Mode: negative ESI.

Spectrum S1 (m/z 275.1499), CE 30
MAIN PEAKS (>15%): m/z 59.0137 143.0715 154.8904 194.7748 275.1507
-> The ion is C13H23O6-. Eluted at 29.2 min.

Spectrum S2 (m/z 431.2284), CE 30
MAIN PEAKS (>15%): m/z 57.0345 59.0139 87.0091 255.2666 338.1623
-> The ion is C21H35O9-. Eluted at 29.2 min.

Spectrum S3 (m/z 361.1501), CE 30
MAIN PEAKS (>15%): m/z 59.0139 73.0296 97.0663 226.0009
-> The ion is C16H25O9-. Eluted at 29.2 min.

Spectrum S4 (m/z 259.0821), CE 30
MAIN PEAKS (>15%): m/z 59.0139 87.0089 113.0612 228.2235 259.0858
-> The ion is C11H15O7-. Eluted at 29.2 min.

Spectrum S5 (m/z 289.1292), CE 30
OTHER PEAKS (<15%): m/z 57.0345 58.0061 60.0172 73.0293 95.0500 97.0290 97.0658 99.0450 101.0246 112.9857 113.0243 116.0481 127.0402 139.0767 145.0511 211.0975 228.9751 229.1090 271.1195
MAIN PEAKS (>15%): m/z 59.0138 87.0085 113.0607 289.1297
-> The ion is C13H21O7-. Eluted at 29.2 min.

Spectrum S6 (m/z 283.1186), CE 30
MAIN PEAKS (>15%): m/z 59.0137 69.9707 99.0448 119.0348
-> The ion is C14H19O6-. Eluted at 29.2 min.

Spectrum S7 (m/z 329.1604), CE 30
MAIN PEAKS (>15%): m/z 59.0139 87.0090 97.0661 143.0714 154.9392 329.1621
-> The ion is C16H25O7-. Eluted at 29.2 min.

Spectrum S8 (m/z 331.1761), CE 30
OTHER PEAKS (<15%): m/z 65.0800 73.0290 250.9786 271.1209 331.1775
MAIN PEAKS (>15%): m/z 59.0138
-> The ion is C16H27O7-. Eluted at 29.2 min.

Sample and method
Organism: Caenorhabditis elegans
Acquired on: Thermo Orbitrap ID-X Tribrid
Time: day 1 adult
Genotype: wild type
Method: negative mode lipidomics, C18
Medium: NGM plates with OP50, 51 mM NaCl
Material: whole worms (day 1 adults)
This injection: sample source: C.Elegans tissue
Study: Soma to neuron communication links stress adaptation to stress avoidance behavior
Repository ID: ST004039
